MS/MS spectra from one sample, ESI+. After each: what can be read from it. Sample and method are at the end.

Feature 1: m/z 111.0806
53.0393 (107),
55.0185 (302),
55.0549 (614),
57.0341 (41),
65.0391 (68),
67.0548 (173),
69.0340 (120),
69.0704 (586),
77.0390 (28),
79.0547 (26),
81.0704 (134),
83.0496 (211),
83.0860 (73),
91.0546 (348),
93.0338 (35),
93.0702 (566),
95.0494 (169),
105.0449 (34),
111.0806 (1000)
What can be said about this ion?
C7H11O+; most likely C7H10O as [M+H]+. No structure assigned. Retention 0.1 min.
Fragment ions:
  53.0393 C4H5+
  55.0185 C3H3O+
  55.0549 C4H7+
  57.0341 C3H5O+
  65.0391 C5H5+
  67.0548 C5H7+
  69.0340 C4H5O+
  69.0704 C5H9+
  77.0390 C6H5+
  79.0547 C6H7+
  81.0704 C6H9+
  83.0496 C5H7O+
  83.0860 C6H11+
  93.0702 C7H9+
  95.0494 C6H7O+
  111.0806 C7H11O+ precursor

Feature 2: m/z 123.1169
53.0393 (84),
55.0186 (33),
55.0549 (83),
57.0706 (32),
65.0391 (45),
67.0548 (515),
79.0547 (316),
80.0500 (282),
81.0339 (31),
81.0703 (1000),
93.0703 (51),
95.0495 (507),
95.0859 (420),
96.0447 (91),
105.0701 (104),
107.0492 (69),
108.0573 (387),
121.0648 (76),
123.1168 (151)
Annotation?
Composition C9H15+; not identified further. Retention 0.1 min.
Fragment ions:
  53.0393 C4H5+
  55.0549 C4H7+
  65.0391 C5H5+
  67.0548 C5H7+
  79.0547 C6H7+
  81.0703 C6H9+
  93.0703 C7H9+
  95.0859 C7H11+
  123.1168 C9H15+ precursor

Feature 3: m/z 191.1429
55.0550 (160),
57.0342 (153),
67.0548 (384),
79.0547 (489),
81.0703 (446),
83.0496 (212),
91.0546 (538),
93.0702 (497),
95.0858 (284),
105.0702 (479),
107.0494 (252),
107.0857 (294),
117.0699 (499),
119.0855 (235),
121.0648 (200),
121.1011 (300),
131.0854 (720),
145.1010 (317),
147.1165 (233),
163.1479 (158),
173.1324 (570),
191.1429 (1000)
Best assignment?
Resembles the [M+H-2H2O]+ spectrum of 5-hydroxyculmorin (CC1(C)C(O)CCC2(C)C3C(O)CC2(C)C(O)C31, m/z 219.1743); the precursor differs by -C2H4. Ion formula C13H19O+. The scaffold is a hypothesis. Retention 0.1 min.
Fragment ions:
  55.0550 C4H7+
  57.0342 C3H5O+
  67.0548 C5H7+
  79.0547 C6H7+
  81.0703 C6H9+
  83.0496 C5H7O+
  91.0546 C7H7+
  93.0702 C7H9+
  95.0858 C7H11+
  105.0702 C8H9+
  107.0494 C7H7O+
  107.0857 C8H11+
  117.0699 C9H9+
  119.0855 C9H11+
  121.0648 C8H9O+
  121.1011 C9H13+
  131.0854 C10H11+
  145.1010 C11H13+
  147.1165 C11H15+
  163.1479 C12H19+
  173.1324 C13H17+
  191.1429 C13H19O+ precursor

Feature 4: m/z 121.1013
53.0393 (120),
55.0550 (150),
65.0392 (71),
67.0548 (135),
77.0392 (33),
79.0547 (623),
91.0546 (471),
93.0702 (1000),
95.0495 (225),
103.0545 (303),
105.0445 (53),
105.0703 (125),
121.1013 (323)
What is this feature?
Composition C9H13+; not identified further. Retention 0.1 min.
Fragment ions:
  53.0393 C4H5+
  55.0550 C4H7+
  65.0392 C5H5+
  67.0548 C5H7+
  79.0547 C6H7+
  91.0546 C7H7+
  93.0702 C7H9+
  105.0703 C8H9+
  121.1013 C9H13+ precursor

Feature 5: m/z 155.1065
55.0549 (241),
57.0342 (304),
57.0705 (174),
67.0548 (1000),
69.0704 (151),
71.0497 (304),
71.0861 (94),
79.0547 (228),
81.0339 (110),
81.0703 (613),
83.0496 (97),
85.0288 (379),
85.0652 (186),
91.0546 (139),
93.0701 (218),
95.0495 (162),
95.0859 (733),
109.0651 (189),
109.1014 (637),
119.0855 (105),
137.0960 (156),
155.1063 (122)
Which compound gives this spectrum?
C9H15O2+; most likely C9H14O2 as [M+H]+. No structure assigned. Retention 0.1 min.
Fragment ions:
  55.0549 C4H7+
  57.0342 C3H5O+
  57.0705 C4H9+
  67.0548 C5H7+
  69.0704 C5H9+
  71.0497 C4H7O+
  71.0861 C5H11+
  79.0547 C6H7+
  81.0339 C5H5O+
  81.0703 C6H9+
  83.0496 C5H7O+
  85.0288 C4H5O2+
  85.0652 C5H9O+
  91.0546 C7H7+
  93.0701 C7H9+
  95.0495 C6H7O+
  95.0859 C7H11+
  109.0651 C7H9O+
  109.1014 C8H13+
  119.0855 C9H11+
  137.0960 C9H13O+
  155.1063 C9H15O2+ precursor

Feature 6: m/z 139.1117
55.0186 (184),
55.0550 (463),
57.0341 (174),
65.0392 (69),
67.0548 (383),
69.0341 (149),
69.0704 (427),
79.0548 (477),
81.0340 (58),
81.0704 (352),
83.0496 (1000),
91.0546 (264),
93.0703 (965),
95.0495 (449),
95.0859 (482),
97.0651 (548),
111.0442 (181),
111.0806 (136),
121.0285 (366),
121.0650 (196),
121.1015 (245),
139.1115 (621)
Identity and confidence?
Composition C9H15O+; not identified further. Retention 0.1 min.
Fragment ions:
  55.0186 C3H3O+
  55.0550 C4H7+
  57.0341 C3H5O+
  65.0392 C5H5+
  67.0548 C5H7+
  69.0341 C4H5O+
  69.0704 C5H9+
  79.0548 C6H7+
  81.0340 C5H5O+
  81.0704 C6H9+
  83.0496 C5H7O+
  91.0546 C7H7+
  93.0703 C7H9+
  95.0495 C6H7O+
  95.0859 C7H11+
  97.0651 C6H9O+
  111.0806 C7H11O+
  121.1015 C9H13+
  139.1115 C9H15O+ precursor

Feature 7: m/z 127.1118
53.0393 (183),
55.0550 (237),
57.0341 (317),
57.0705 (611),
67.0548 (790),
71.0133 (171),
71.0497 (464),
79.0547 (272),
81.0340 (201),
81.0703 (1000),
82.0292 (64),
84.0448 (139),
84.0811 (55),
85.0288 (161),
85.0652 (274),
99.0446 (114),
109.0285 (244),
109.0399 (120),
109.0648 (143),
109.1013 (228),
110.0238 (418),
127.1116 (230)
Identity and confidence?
Composition C8H15O+; not identified further. Retention 0.1 min.
Fragment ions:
  53.0393 C4H5+
  55.0550 C4H7+
  57.0341 C3H5O+
  57.0705 C4H9+
  67.0548 C5H7+
  71.0497 C4H7O+
  79.0547 C6H7+
  81.0703 C6H9+
  85.0652 C5H9O+
  109.1013 C8H13+
  127.1116 C8H15O+ precursor

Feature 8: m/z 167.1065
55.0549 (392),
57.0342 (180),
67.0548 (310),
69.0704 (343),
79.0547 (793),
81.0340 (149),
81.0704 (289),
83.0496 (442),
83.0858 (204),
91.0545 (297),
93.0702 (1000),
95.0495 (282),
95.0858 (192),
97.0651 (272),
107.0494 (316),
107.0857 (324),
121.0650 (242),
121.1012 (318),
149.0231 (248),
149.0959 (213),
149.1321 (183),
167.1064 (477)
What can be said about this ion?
C10H15O2+; most likely C10H14O2 as [M+H]+. No structure assigned. Retention 0.2 min.
Fragment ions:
  55.0549 C4H7+
  57.0342 C3H5O+
  67.0548 C5H7+
  69.0704 C5H9+
  79.0547 C6H7+
  81.0340 C5H5O+
  81.0704 C6H9+
  83.0496 C5H7O+
  83.0858 C6H11+
  91.0545 C7H7+
  93.0702 C7H9+
  95.0495 C6H7O+
  95.0858 C7H11+
  97.0651 C6H9O+
  107.0494 C7H7O+
  107.0857 C8H11+
  121.0650 C8H9O+
  121.1012 C9H13+
  149.0959 C10H13O+
  167.1064 C10H15O2+ precursor
Chance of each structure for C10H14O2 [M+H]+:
  Nepetalactone, CC1=COC(=O)C2C(C)CCC12, p=0.07
  3-propan-2-ylidene-5-prop-1-en-2-yloxolan-2-one, C=C(C)C1CC(=C(C)C)C(=O)O1, p=0.07
  Mintlactone, CC1=C2CCC(C)CC2OC1=O, p=0.04
  2,4-dimethyl-3-(2-methylprop-1-enyl)-2H-furan-5-one, CC(C)=CC1=C(C)C(=O)OC1C, p=0.04
  not listed, p=0.78

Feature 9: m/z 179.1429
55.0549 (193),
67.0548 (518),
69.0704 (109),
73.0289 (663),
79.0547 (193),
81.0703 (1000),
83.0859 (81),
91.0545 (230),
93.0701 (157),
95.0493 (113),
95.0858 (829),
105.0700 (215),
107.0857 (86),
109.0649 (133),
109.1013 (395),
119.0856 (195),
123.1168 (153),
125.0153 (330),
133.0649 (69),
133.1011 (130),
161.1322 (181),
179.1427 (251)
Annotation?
Composition C12H19O+; not identified further. Possibly formed in the source. Retention 0.2 min.
Fragment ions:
  55.0549 C4H7+
  67.0548 C5H7+
  69.0704 C5H9+
  79.0547 C6H7+
  81.0703 C6H9+
  83.0859 C6H11+
  91.0545 C7H7+
  93.0701 C7H9+
  95.0493 C6H7O+
  95.0858 C7H11+
  105.0700 C8H9+
  107.0857 C8H11+
  109.0649 C7H9O+
  109.1013 C8H13+
  119.0856 C9H11+
  123.1168 C9H15+
  161.1322 C12H17+
  179.1427 C12H19O+ precursor

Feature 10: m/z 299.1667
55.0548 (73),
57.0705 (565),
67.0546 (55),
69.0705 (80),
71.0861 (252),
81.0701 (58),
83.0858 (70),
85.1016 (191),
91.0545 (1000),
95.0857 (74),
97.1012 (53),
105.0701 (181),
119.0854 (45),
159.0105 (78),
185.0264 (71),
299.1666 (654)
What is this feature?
C16H27O3S+; most likely C16H26O3S as [M+H]+. No structure assigned. Likely class: Benzene and substituted derivatives. Retention 0.2 min.
Fragment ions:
  55.0548 C4H7+
  57.0705 C4H9+
  67.0546 C5H7+
  69.0705 C5H9+
  71.0861 C5H11+
  81.0701 C6H9+
  83.0858 C6H11+
  85.1016 C6H13+
  91.0545 C7H7+
  95.0857 C7H11+
  97.1012 C7H13+
  105.0701 C8H9+
  119.0854 C9H11+
  159.0105 C6H7O3S+
  185.0264 C8H9O3S+
  299.1666 C16H27O3S+ precursor
Chance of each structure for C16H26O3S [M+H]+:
  4-decylbenzenesulfonic acid, CCCCCCCCCCc1ccc(S(=O)(=O)O)cc1, p=0.47
  not listed, p=0.53

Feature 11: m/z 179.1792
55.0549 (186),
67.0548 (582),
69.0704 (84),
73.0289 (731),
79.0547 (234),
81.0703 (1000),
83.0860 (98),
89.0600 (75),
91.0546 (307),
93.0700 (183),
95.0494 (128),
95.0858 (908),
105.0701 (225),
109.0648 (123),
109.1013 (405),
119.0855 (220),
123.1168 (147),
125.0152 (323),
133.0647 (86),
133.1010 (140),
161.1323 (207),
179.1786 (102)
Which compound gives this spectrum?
Composition C13H23+; not identified further. Retention 0.2 min.
Fragment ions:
  55.0549 C4H7+
  67.0548 C5H7+
  69.0704 C5H9+
  79.0547 C6H7+
  81.0703 C6H9+
  83.0860 C6H11+
  93.0700 C7H9+
  95.0858 C7H11+
  109.1013 C8H13+
  123.1168 C9H15+
  179.1786 C13H23+ precursor

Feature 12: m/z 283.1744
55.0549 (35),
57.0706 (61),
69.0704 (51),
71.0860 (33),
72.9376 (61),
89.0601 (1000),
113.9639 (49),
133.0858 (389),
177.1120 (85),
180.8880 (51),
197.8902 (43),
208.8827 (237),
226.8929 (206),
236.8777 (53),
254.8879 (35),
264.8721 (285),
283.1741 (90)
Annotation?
Composition C12H27O7+; not identified further. Likely class: Organooxygen compounds. Possibly formed in the source. Retention 0.2 min.
Fragment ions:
  57.0706 C4H9+
  69.0704 C5H9+
  89.0601 C4H9O2+
  283.1741 C12H27O7+ precursor

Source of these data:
MS platform: q-exactive plus
Sample metadata: run type: pooled QC
Project: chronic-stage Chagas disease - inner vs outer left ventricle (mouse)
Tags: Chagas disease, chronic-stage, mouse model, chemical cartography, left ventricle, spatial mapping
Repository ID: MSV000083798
